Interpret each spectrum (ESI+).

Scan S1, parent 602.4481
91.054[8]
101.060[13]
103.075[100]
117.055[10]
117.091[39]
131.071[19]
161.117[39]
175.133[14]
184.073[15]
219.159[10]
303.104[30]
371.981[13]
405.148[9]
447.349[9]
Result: Main product ions: 161.117 C8H17O3+, 117.091 C6H13O2+, 103.075 C5H11O2+. C29H64NO11+; most likely C29H60O11 as [M+NH4]+. No structure assigned. Retention time: 511 s.

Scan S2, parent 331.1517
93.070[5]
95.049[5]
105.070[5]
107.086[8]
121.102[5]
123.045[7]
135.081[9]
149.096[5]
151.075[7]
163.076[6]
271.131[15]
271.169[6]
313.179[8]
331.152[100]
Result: Assigned ions: 271.131 C15H20NaO3+, 163.076 C10H11O2+, 151.075 C9H11O2+, 135.081 C9H11O+, 123.045 C7H7O2+, 107.086 C8H11+. C17H24NaO5+; most likely C17H24O5 as [M+Na]+. No structure assigned. Retention time: 528 s.

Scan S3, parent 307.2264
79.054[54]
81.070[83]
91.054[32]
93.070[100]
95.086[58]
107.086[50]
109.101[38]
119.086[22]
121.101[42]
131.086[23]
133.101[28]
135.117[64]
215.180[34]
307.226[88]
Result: Main product ions: 93.070 C7H9+, 81.070 C6H9+. Composition C19H31O3+; not identified further. Retention time: 547 s.

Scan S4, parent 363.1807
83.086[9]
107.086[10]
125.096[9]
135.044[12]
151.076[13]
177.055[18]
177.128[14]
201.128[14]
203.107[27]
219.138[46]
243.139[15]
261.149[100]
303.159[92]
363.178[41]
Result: Assigned ions: 303.159 C18H23O4+, 261.149 C16H21O3+. C20H27O6+; most likely C20H26O6 as [M+H]+. No structure assigned. Retention time: 537 s.

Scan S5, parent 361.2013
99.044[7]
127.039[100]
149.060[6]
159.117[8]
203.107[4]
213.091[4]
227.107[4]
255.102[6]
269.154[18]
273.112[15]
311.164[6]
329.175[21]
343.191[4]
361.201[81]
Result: Composition C21H29O5+; not identified further. Retention time: 541 s.

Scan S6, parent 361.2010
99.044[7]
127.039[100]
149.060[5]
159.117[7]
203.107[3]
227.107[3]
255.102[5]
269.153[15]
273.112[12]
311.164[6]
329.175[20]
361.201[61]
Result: Fragments: 329.175 C20H25O4+, 273.112 C16H17O4+, 269.153 C18H21O2+, 159.117 C12H15+, 127.039 C6H7O3+, 99.044 C5H7O2+. Composition C21H29O5+; not identified further. Retention time: 509 s.

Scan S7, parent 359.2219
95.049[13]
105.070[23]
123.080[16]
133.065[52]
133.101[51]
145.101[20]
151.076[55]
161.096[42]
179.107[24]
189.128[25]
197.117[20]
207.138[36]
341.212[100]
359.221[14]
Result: Peaks explained: 341.212 C22H29O3+, 151.076 C9H11O2+. Composition C22H31O4+; not identified further. Retention time: 520 s.

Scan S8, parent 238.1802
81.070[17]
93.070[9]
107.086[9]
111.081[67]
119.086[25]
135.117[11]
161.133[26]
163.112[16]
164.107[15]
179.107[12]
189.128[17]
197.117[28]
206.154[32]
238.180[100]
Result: Fragment formulas: 206.154 C13H20NO+, 111.081 C7H11O+. Composition C14H24NO2+; not identified further. Retention time: 511 s.

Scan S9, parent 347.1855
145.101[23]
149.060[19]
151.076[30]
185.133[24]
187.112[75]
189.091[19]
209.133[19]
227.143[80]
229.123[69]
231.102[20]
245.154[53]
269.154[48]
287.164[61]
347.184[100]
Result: Fragments: 229.123 C15H17O2+, 227.143 C16H19O+, 187.112 C13H15O+. Composition C20H27O5+; not identified further. Retention time: 519 s.

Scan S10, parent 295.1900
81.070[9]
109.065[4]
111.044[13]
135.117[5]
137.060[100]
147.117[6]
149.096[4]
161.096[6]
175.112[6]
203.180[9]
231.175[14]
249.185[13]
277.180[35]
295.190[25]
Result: Fragments: 277.180 C17H25O3+, 231.175 C16H23O+, 137.060 C8H9O2+, 111.044 C6H7O2+. Composition C17H27O4+; not identified further. Retention time: 533 s.

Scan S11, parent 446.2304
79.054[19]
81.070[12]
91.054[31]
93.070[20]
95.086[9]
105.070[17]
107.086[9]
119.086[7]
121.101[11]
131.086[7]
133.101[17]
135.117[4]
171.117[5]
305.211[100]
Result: Main product ions: 305.211 C19H29O3+, 93.070 C7H9+, 91.054 C7H7+, 79.054 C6H7+. Fragments are those of a lysophosphatidylethanolamine. Mass fits LPE 16:4, C21H36NO7P, as [M+H]+. Double-bond position and branching are not determined. Retention time: 509 s.

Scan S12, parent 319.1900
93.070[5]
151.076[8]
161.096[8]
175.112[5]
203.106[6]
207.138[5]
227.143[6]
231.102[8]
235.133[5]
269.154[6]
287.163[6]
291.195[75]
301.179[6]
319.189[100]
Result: Fragment formulas: 291.195 C18H27O3+, 231.102 C14H15O3+. Composition C19H27O4+; not identified further. Retention time: 524 s.

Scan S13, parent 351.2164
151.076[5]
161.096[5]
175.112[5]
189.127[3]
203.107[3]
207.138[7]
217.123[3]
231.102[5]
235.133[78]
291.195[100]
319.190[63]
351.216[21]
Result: Assigned ions: 319.190 C19H27O4+, 291.195 C18H27O3+, 235.133 C14H19O3+, 207.138 C13H19O2+. Composition C20H31O5+; not identified further. Retention time: 524 s.

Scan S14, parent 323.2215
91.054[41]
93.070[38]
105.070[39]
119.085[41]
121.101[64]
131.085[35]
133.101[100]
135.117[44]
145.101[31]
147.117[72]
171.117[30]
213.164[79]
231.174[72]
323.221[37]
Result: Fragments: 213.164 C16H21+, 147.117 C11H15+, 135.117 C10H15+, 133.101 C10H13+, 121.101 C9H13+, 91.054 C7H7+. Level 3: related to the [M+H]+ ion of Dihydrotestosterone, CC12CCC3C(CCC4CC(=O)CCC43C)C1CCC2O, with +O2 (+31.9898 Da). Formula C19H30O4, [M+H]+. The formula is firmer than the structure. Retention time: 549 s.

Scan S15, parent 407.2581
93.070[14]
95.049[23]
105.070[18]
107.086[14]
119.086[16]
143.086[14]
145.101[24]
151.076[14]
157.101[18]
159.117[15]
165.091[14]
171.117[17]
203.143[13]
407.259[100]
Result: Fragments: 171.117 C13H15+, 157.101 C12H13+, 145.101 C11H13+, 119.086 C9H11+, 105.070 C8H9+, 95.049 C6H7O+. Tentative composition C27H35O3+. Retention time: 516 s.

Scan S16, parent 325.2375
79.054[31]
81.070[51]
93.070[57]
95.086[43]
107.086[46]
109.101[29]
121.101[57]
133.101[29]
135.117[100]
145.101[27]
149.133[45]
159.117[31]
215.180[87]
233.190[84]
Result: Peaks explained: 215.180 C16H23+, 135.117 C10H15+. Composition C19H33O4+; not identified further. Retention time: 544 s.

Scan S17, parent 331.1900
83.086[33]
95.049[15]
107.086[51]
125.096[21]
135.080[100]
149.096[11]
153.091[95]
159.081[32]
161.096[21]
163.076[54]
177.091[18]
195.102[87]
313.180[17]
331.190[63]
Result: Fragments: 195.102 C11H15O3+, 163.076 C10H11O2+, 153.091 C9H13O2+, 135.080 C9H11O+. Composition C20H27O4+; not identified further. Retention time: 515 s.

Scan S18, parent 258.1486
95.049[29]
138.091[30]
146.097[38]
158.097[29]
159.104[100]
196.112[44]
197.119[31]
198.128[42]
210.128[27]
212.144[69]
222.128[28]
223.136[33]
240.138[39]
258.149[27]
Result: Fragments: 240.138 C16H18NO+, 212.144 C15H18N+, 198.128 C14H16N+, 196.112 C14H14N+, 146.097 C10H12N+, 138.091 C8H12NO+. Composition C16H20NO2+; not identified further. Retention time: 512 s.

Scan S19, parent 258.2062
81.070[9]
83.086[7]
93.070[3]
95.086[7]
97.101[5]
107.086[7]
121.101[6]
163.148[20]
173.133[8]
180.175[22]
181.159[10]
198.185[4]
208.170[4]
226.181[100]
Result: Fragments: 226.181 C13H24NO2+, 181.159 C12H21O+, 180.175 C12H22N+, 163.148 C12H19+. Composition C14H28NO3+; not identified further. Likely class: Fatty Acyls. Retention time: 546 s.

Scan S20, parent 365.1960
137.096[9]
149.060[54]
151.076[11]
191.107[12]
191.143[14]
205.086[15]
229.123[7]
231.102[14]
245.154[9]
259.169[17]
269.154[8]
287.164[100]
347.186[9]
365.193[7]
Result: Assigned ions: 287.164 C18H23O3+, 259.169 C17H23O2+, 205.086 C12H13O3+, 149.060 C9H9O2+. C20H29O6+; most likely C20H28O6 as [M+H]+. No structure assigned. Retention time: 520 s.
Chance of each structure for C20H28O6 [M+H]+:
CC(=O)OC1CCC(C)(C)C2(O)C(O)C3C(=O)C4=C(CC3CC12)OCC4 0.10
COC(=O)C1(C)CCCC2(C)C1CCC1(O)OC12CCC1=CCOC1=O 0.04
other 0.86

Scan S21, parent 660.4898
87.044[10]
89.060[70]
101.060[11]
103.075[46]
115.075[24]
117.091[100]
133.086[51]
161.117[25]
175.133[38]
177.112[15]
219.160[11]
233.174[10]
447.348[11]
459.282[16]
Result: C32H70NO12+; most likely C32H66O12 as [M+NH4]+. No structure assigned. Retention time: 541 s.
Chance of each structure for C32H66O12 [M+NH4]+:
CC(O)COC(C)COC(C)COC(C)COC(C)COC(C)COC(C)COC(C)COC(C)COC(C)COCCO (in silico) 0.08
CC(CO)OCC(C)OCC(C)OCC(C)OCC(C)OCC(C)OCC(C)OCC(C)OCC(C)OCC(C)OCCO (in silico) 0.06
CCOCC(O)COC(C)COC(C)COC(C)COC(C)COC(C)COC(C)COC(C)COC(C)COC(C)CO 0.04
other 0.82

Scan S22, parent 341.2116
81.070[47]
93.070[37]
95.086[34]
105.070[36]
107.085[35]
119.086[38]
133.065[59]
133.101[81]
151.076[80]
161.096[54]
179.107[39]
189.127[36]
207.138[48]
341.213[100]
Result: Composition C22H29O3+; not identified further. Retention time: 522 s.

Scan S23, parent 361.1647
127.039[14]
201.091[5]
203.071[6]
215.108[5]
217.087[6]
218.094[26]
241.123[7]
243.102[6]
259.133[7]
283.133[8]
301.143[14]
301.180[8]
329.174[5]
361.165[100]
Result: Fragment formulas: 301.143 C18H21O4+, 283.133 C18H19O3+, 241.123 C16H17O2+, 127.039 C6H7O3+. C20H25O6+; most likely C20H24O6 as [M+H]+. No structure assigned. Retention time: 516 s.

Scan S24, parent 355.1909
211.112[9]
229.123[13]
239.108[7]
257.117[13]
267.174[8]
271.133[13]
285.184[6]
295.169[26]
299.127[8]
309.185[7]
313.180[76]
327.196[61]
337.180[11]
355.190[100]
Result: Main product ions: 327.196 C21H27O3+, 313.180 C20H25O3+, 295.169 C20H23O2+. Composition C22H27O4+; not identified further. Retention time: 533 s.

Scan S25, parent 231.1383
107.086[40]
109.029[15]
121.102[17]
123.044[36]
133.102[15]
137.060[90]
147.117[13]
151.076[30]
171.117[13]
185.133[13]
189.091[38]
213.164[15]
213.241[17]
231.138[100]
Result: Composition C15H19O2+; not identified further. Retention time: 527 s.

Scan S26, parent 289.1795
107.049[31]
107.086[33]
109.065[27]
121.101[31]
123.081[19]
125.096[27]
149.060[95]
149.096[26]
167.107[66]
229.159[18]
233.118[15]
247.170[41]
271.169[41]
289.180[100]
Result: Assigned ions: 271.169 C18H23O2+, 247.170 C16H23O2+, 167.107 C10H15O2+, 149.060 C9H9O2+. Composition C18H25O3+; not identified further. May be an in-source fragment. Retention time: 547 s.

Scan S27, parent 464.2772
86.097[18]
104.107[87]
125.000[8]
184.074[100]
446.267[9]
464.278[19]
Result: Assigned ions: 446.267 C22H41NO6P+, 184.074 C5H15NO4P+, 125.000 C2H6O4P+, 104.107 C5H14NO+, 86.097 C5H12N+. lysophosphatidylcholine; LPC 14:2; C22H42NO7P; [M+H]+. Double-bond position and branching are not determined. Retention time: 517 s.

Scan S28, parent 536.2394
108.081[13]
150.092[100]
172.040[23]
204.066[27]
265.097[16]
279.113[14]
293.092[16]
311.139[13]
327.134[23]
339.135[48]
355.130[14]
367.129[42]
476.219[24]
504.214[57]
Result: Assigned ions: 504.214 C28H30N3O6+, 367.129 C20H19N2O5+, 339.135 C19H19N2O4+, 150.092 C9H12NO+. C29H34N3O7+; most likely C29H33N3O7 as [M+H]+. No structure assigned. Likely class: Tetrapyrroles and derivatives. Retention time: 538 s.

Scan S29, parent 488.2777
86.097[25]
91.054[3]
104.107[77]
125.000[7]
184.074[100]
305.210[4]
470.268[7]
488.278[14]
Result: Level 3: LPC 16:4 | C24H42NO7P | [M+H]+. Retention time: 531 s.

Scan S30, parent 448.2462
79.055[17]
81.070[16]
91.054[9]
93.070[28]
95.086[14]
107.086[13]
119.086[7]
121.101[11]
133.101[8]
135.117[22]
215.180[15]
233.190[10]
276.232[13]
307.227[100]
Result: Fragment formulas: 307.227 C19H31O3+, 93.070 C7H9+. [M+H]+ of LPE 16:3, C21H38NO7P (rule-based lipid annotation). Retention time: 548 s.

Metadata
Source: Pseudo-nitzschia hasleana
Mass spectrometer: Q-Exactive
Run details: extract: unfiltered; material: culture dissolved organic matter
Study: Pseudonitzschia Metabolomes
